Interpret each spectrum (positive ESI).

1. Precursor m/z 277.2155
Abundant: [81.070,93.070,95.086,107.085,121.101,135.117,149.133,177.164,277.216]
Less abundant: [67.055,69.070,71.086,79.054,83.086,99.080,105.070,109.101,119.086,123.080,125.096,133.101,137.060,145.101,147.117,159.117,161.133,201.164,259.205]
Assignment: The ion is C18H29O2+. tR 3.5 min.
Fragment ions: 277.216: precursor; 259.205: C18H27O+ (H2O lost); 201.164: C15H21+ (C3H8O2 lost); 177.164: C13H21+; 161.133: C12H17+; 159.117: C12H15+; 149.133: C11H17+; 147.117: C11H15+; 145.101: C11H13+; 137.060: C8H9O2+; 135.117: C10H15+; 133.101: C10H13+; 125.096: C8H13O+; 123.080: C8H11O+; 121.101: C9H13+; 119.086: C9H11+; 109.101: C8H13+; 107.085: C8H11+; 105.070: C8H9+; 99.080: C6H11O+; 95.086: C7H11+; 93.070: C7H9+; 83.086: C6H11+; 81.070: C6H9+; 79.054: C6H7+; 71.086: C5H11+; 69.070: C5H9+; 67.055: C5H7+

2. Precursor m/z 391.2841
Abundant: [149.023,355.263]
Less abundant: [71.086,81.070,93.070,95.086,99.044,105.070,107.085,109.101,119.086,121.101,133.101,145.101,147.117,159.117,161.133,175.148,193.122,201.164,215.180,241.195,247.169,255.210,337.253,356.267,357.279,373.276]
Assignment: The ion is C24H39O4+. Class: Steroids and steroid derivatives. tR 3.5 min.
Fragment ions: 355.263: C24H35O2+ (2 H2O lost); 337.253: C24H33O+ (3 H2O lost); 255.210: C19H27+; 247.169: C16H23O2+; 241.195: C18H25+; 215.180: C16H23+; 201.164: C15H21+; 193.122: C12H17O2+; 175.148: C13H19+; 161.133: C12H17+; 159.117: C12H15+; 149.023: C8H5O3+; 147.117: C11H15+; 145.101: C11H13+; 133.101: C10H13+; 121.101: C9H13+; 119.086: C9H11+; 109.101: C8H13+; 107.085: C8H11+; 105.070: C8H9+; 99.044: C5H7O2+; 95.086: C7H11+; 93.070: C7H9+; 81.070: C6H9+; 71.086: C5H11+

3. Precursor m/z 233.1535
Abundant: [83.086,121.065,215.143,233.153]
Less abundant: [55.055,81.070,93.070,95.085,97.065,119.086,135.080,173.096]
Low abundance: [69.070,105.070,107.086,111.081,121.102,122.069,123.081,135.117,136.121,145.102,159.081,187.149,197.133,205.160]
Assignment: The ion is C15H21O2+. tR 3.5 min.
Fragment ions: 233.153: precursor; 215.143: C15H19O+ (H2O lost); 187.149: C14H19+ (CH2O2 lost); 173.096: C12H13O+ (C3H8O lost); 159.081: C11H11O+ (C4H10O lost); 145.102: C11H13+ (C4H8O2 lost); 135.080: C9H11O+ (C6H10O lost); 123.081: C8H11O+; 121.065: C8H9O+; 119.086: C9H11+; 107.086: C8H11+; 105.070: C8H9+; 97.065: C6H9O+; 95.085: C7H11+; 93.070: C7H9+; 83.086: C6H11+; 81.070: C6H9+; 55.055: C4H7+

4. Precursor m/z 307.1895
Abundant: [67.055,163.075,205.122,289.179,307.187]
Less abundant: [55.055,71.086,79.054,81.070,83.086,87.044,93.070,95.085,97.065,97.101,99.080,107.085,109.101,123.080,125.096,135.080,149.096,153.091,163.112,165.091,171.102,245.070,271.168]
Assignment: No annotation. tR 3.5 min.

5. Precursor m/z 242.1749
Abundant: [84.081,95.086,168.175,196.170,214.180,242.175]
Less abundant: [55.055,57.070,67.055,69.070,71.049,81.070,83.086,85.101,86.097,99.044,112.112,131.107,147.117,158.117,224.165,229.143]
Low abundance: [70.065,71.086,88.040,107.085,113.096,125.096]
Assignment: The ion is C13H24NO3+. tR 3.5 min.
Fragment ions: 242.175: precursor; 224.165: C13H22NO2+ (H2O lost); 214.180: C12H24NO2+ (CO lost); 196.170: C12H22NO+ (CH2O2 lost); 168.175: C11H22N+ (C2H2O3 lost); 158.117: C8H16NO2+ (C5H8O lost); 147.117: C11H15+ (C2H9NO3 lost); 131.107: C7H15O2+; 125.096: C8H13O+; 113.096: C7H13O+; 112.112: C7H14N+; 107.085: C8H11+; 99.044: C5H7O2+; 95.086: C7H11+; 88.040: C3H6NO2+; 86.097: C5H12N+; 85.101: C6H13+; 84.081: C5H10N+; 83.086: C6H11+; 81.070: C6H9+; 71.086: C5H11+; 71.049: C4H7O+; 70.065: C4H8N+; 69.070: C5H9+; 67.055: C5H7+; 57.070: C4H9+; 55.055: C4H7+

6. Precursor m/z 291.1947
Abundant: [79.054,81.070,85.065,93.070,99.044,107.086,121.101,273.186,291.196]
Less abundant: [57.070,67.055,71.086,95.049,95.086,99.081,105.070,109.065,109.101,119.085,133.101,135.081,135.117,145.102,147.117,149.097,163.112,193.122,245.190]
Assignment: The ion is C18H27O3+. May be an in-source fragment. tR 3.5 min.
Fragment ions: 291.196: precursor; 245.190: C17H25O+ (CH2O2 lost); 193.122: C12H17O2+ (C6H10O lost); 163.112: C11H15O+; 149.097: C10H13O+; 147.117: C11H15+; 145.102: C11H13+; 135.117: C10H15+; 135.081: C9H11O+; 133.101: C10H13+; 121.101: C9H13+; 119.085: C9H11+; 109.101: C8H13+; 109.065: C7H9O+; 107.086: C8H11+; 105.070: C8H9+; 99.081: C6H11O+; 99.044: C5H7O2+; 95.086: C7H11+; 95.049: C6H7O+; 93.070: C7H9+; 85.065: C5H9O+; 81.070: C6H9+; 79.054: C6H7+; 71.086: C5H11+; 67.055: C5H7+; 57.070: C4H9+

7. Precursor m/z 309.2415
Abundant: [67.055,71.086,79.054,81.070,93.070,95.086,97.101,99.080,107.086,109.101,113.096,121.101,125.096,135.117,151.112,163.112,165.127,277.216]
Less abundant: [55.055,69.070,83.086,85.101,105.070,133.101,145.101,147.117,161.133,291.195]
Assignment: The ion is C19H33O3+. Class: Fatty Acyls. tR 3.5 min.
Fragment ions: 277.216: C18H29O2+ (CH4O lost); 165.127: C11H17O+; 163.112: C11H15O+; 161.133: C12H17+; 151.112: C10H15O+; 147.117: C11H15+; 145.101: C11H13+; 135.117: C10H15+; 133.101: C10H13+; 125.096: C8H13O+; 121.101: C9H13+; 113.096: C7H13O+; 109.101: C8H13+; 107.086: C8H11+; 105.070: C8H9+; 99.080: C6H11O+; 97.101: C7H13+; 95.086: C7H11+; 93.070: C7H9+; 85.101: C6H13+; 83.086: C6H11+; 81.070: C6H9+; 79.054: C6H7+; 71.086: C5H11+; 69.070: C5H9+; 67.055: C5H7+; 55.055: C4H7+

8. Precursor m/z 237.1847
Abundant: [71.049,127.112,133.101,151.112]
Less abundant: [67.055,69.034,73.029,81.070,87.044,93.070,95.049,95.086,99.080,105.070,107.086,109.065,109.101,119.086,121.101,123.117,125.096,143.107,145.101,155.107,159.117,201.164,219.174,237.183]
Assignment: The ion is C15H25O2+. tR 3.6 min.
Fragment ions: 237.183: precursor; 219.174: C15H23O+ (H2O lost); 201.164: C15H21+ (2 H2O lost); 159.117: C12H15+ (C3H10O2 lost); 155.107: C9H15O2+ (C6H10 lost); 151.112: C10H15O+ (C5H10O lost); 143.107: C8H15O2+ (C7H10 lost); 133.101: C10H13+; 127.112: C8H15O+; 125.096: C8H13O+; 123.117: C9H15+; 121.101: C9H13+; 119.086: C9H11+; 109.101: C8H13+; 109.065: C7H9O+; 107.086: C8H11+; 105.070: C8H9+; 99.080: C6H11O+; 95.086: C7H11+; 95.049: C6H7O+; 93.070: C7H9+; 87.044: C4H7O2+; 81.070: C6H9+; 73.029: C3H5O2+; 71.049: C4H7O+; 69.034: C4H5O+; 67.055: C5H7+

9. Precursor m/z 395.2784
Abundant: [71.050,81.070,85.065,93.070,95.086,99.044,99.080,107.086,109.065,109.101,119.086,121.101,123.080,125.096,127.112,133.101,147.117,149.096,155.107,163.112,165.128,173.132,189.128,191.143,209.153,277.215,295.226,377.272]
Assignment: The ion is C23H39O5+. tR 3.6 min.
Fragment ions: 295.226: C18H31O3+; 209.153: C13H21O2+; 191.143: C13H19O+; 189.128: C13H17O+; 173.132: C13H17+; 165.128: C11H17O+; 163.112: C11H15O+; 155.107: C9H15O2+; 149.096: C10H13O+; 147.117: C11H15+; 133.101: C10H13+; 127.112: C8H15O+; 125.096: C8H13O+; 123.080: C8H11O+; 121.101: C9H13+; 119.086: C9H11+; 109.101: C8H13+; 109.065: C7H9O+; 107.086: C8H11+; 99.080: C6H11O+; 99.044: C5H7O2+; 95.086: C7H11+; 93.070: C7H9+; 85.065: C5H9O+; 81.070: C6H9+; 71.050: C4H7O+

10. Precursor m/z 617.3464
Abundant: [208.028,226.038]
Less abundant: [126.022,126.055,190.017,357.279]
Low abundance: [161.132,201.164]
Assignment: No confident match or formula. tR 3.6 min.

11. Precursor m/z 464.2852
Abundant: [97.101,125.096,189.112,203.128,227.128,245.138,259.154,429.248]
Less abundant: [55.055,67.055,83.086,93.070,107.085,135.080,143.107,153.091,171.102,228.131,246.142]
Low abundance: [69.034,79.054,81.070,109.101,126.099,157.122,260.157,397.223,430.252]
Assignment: Ion C22H42NO9+, likely [M+NH4]+ of C22H38O9; structure open. tR 3.6 min.
Possible structures for C22H38O9 [M+NH4]+ (probability): COC(=O)CCCCCCCC(=O)OCC(O)COC(=O)CCCCCCCC(=O)O (in silico) (0.05); COC(=O)CCCCCCCC(=O)OC(CO)COC(=O)CCCCCCCC(=O)O (in silico) (0.04); COC(=O)CCCCCCCC(=O)OCC(CO)OC(=O)CCCCCCCC(=O)O (in silico) (0.04); other (0.87)
Fragment ions: 429.248: C22H37O8+ (H2O + NH3 lost); 397.223: C21H33O7+ (CH9NO2 lost); 259.154: C13H23O5+; 245.138: C12H21O5+; 227.128: C12H19O4+; 203.128: C10H19O4+; 189.112: C9H17O4+; 171.102: C9H15O3+; 157.122: C9H17O2+; 153.091: C9H13O2+; 143.107: C8H15O2+; 135.080: C9H11O+; 125.096: C8H13O+; 109.101: C8H13+; 107.085: C8H11+; 97.101: C7H13+; 93.070: C7H9+; 83.086: C6H11+; 81.070: C6H9+; 79.054: C6H7+; 69.034: C4H5O+; 67.055: C5H7+; 55.055: C4H7+

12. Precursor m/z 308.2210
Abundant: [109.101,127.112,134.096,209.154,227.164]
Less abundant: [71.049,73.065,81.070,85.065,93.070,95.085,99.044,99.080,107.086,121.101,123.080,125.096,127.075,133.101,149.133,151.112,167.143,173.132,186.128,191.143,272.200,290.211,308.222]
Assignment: The ion is C18H30NO3+. tR 3.7 min.
Fragment ions: 308.222: precursor; 290.211: C18H28NO2+ (H2O lost); 272.200: C18H26NO+ (2 H2O lost); 227.164: C13H23O3+ (C5H7N lost); 209.154: C13H21O2+ (C5H9NO lost); 191.143: C13H19O+; 173.132: C13H17+; 167.143: C11H19O+; 151.112: C10H15O+; 149.133: C11H17+; 134.096: C9H12N+; 133.101: C10H13+; 127.112: C8H15O+; 127.075: C7H11O2+; 125.096: C8H13O+; 123.080: C8H11O+; 121.101: C9H13+; 109.101: C8H13+; 107.086: C8H11+; 99.080: C6H11O+; 99.044: C5H7O2+; 95.085: C7H11+; 93.070: C7H9+; 85.065: C5H9O+; 81.070: C6H9+; 73.065: C4H9O+; 71.049: C4H7O+

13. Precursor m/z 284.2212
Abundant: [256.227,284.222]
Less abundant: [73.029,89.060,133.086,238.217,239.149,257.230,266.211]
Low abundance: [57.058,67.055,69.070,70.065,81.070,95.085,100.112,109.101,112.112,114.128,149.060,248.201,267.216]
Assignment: The ion is C16H30NO3+. tR 3.8 min.
Fragment ions: 284.222: precursor; 266.211: C16H28NO2+ (H2O lost); 256.227: C15H30NO2+ (CO lost); 248.201: C16H26NO+ (2 H2O lost); 238.217: C15H28NO+ (CH2O2 lost); 112.112: C7H14N+; 109.101: C8H13+; 100.112: C6H14N+; 95.085: C7H11+; 73.029: C3H5O2+; 69.070: C5H9+

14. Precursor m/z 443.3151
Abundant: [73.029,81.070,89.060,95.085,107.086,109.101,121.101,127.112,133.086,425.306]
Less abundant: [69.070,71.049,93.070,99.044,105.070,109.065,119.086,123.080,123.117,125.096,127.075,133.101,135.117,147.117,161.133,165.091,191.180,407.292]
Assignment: The ion is C28H43O4+. tR 3.8 min.
Fragment ions: 425.306: C28H41O3+ (H2O lost); 191.180: C14H23+; 165.091: C10H13O2+; 161.133: C12H17+; 147.117: C11H15+; 135.117: C10H15+; 133.101: C10H13+; 127.112: C8H15O+; 127.075: C7H11O2+; 125.096: C8H13O+; 123.117: C9H15+; 123.080: C8H11O+; 121.101: C9H13+; 119.086: C9H11+; 109.101: C8H13+; 109.065: C7H9O+; 107.086: C8H11+; 105.070: C8H9+; 99.044: C5H7O2+; 95.085: C7H11+; 93.070: C7H9+; 81.070: C6H9+; 73.029: C3H5O2+; 71.049: C4H7O+; 69.070: C5H9+

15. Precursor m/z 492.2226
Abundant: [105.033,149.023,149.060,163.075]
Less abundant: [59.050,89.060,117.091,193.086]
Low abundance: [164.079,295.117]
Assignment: Ion C25H34NO9+, likely [M+NH4]+ of C25H30O9; structure open. tR 3.8 min.
Fragment ions: 193.086: C11H13O3+; 163.075: C10H11O2+; 149.060: C9H9O2+; 149.023: C8H5O3+; 117.091: C6H13O2+; 105.033: C7H5O+; 89.060: C4H9O2+; 59.050: C3H7O+

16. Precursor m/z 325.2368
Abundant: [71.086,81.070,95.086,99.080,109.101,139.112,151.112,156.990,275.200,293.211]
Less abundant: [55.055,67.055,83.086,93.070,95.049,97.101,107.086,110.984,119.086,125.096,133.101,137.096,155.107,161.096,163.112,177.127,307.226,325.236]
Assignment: The ion is C19H33O4+. tR 3.8 min.
Fragment ions: 325.236: precursor; 307.226: C19H31O3+ (H2O lost); 293.211: C18H29O3+ (CH4O lost); 275.200: C18H27O2+ (CH6O2 lost); 177.127: C12H17O+; 163.112: C11H15O+; 161.096: C11H13O+; 155.107: C9H15O2+; 151.112: C10H15O+; 139.112: C9H15O+; 137.096: C9H13O+; 133.101: C10H13+; 125.096: C8H13O+; 119.086: C9H11+; 109.101: C8H13+; 107.086: C8H11+; 99.080: C6H11O+; 97.101: C7H13+; 95.086: C7H11+; 95.049: C6H7O+; 93.070: C7H9+; 83.086: C6H11+; 81.070: C6H9+; 71.086: C5H11+; 67.055: C5H7+; 55.055: C4H7+

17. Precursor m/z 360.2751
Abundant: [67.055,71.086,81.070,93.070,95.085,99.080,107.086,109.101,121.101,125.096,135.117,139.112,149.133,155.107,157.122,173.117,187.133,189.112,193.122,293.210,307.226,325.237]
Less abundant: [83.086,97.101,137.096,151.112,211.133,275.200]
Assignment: Ion C19H38NO5+, likely [M+NH4]+ of C19H34O5; structure open. Class: Fatty Acyls. tR 3.8 min.
Fragment ions: 325.237: C19H33O4+ (H2O + NH3 lost); 307.226: C19H31O3+ (2 H2O + NH3 lost); 293.210: C18H29O3+ (CH9NO2 lost); 275.200: C18H27O2+ (CH11NO3 lost); 193.122: C12H17O2+; 189.112: C9H17O4+; 187.133: C10H19O3+; 173.117: C9H17O3+; 157.122: C9H17O2+; 155.107: C9H15O2+; 151.112: C10H15O+; 149.133: C11H17+; 139.112: C9H15O+; 137.096: C9H13O+; 135.117: C10H15+; 125.096: C8H13O+; 121.101: C9H13+; 109.101: C8H13+; 107.086: C8H11+; 99.080: C6H11O+; 97.101: C7H13+; 95.085: C7H11+; 93.070: C7H9+; 83.086: C6H11+; 81.070: C6H9+; 71.086: C5H11+; 67.055: C5H7+

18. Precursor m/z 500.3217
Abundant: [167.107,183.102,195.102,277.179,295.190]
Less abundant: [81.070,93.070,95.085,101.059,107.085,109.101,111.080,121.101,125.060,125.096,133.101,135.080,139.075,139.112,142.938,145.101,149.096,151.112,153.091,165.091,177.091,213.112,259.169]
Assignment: Ion C26H46NO8+, likely [M+NH4]+ of C26H42O8; structure open. tR 3.8 min.
Fragment ions: 295.190: C17H27O4+; 277.179: C17H25O3+; 259.169: C17H23O2+; 213.112: C11H17O4+; 195.102: C11H15O3+; 183.102: C10H15O3+; 177.091: C11H13O2+; 167.107: C10H15O2+; 165.091: C10H13O2+; 153.091: C9H13O2+; 151.112: C10H15O+; 149.096: C10H13O+; 145.101: C11H13+; 139.112: C9H15O+; 139.075: C8H11O2+; 135.080: C9H11O+; 133.101: C10H13+; 125.096: C8H13O+; 125.060: C7H9O2+; 121.101: C9H13+; 111.080: C7H11O+; 109.101: C8H13+; 107.085: C8H11+; 101.059: C5H9O2+; 95.085: C7H11+; 93.070: C7H9+; 81.070: C6H9+

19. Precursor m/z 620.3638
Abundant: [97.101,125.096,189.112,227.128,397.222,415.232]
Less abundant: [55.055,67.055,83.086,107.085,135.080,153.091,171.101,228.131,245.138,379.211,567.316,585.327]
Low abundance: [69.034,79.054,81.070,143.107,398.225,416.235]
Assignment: Ion formula probably C30H54NO12+. tR 3.8 min.
Fragment ions: 585.327: C30H49O11+ (H2O + NH3 lost); 567.316: C30H47O10+ (2 H2O + NH3 lost); 415.232: C21H35O8+; 397.222: C21H33O7+; 245.138: C12H21O5+; 227.128: C12H19O4+; 189.112: C9H17O4+; 171.101: C9H15O3+; 153.091: C9H13O2+; 135.080: C9H11O+; 125.096: C8H13O+; 107.085: C8H11+; 97.101: C7H13+; 83.086: C6H11+; 67.055: C5H7+; 55.055: C4H7+

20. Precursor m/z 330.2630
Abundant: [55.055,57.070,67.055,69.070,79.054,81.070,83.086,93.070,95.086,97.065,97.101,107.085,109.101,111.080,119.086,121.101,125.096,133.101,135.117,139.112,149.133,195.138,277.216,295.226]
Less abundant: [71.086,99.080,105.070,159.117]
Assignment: Ion C18H36NO4+, likely [M+NH4]+ of C18H32O4; structure open. tR 3.8 min.
Fragment ions: 295.226: C18H31O3+ (H2O + NH3 lost); 277.216: C18H29O2+ (2 H2O + NH3 lost); 159.117: C12H15+; 149.133: C11H17+; 139.112: C9H15O+; 135.117: C10H15+; 133.101: C10H13+; 125.096: C8H13O+; 121.101: C9H13+; 119.086: C9H11+; 111.080: C7H11O+; 109.101: C8H13+; 107.085: C8H11+; 105.070: C8H9+; 99.080: C6H11O+; 97.101: C7H13+; 97.065: C6H9O+; 95.086: C7H11+; 93.070: C7H9+; 83.086: C6H11+; 81.070: C6H9+; 79.054: C6H7+; 71.086: C5H11+; 69.070: C5H9+; 67.055: C5H7+; 57.070: C4H9+; 55.055: C4H7+

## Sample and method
Source given for the study: environmental samples
Mass spectrometer: Q Exactive
Preparation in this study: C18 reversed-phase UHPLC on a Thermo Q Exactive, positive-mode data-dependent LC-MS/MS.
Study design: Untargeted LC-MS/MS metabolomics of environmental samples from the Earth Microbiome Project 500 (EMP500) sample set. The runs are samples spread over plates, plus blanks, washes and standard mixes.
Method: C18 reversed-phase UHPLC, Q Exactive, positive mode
Title: EMP 500 Metabolomics
Keywords: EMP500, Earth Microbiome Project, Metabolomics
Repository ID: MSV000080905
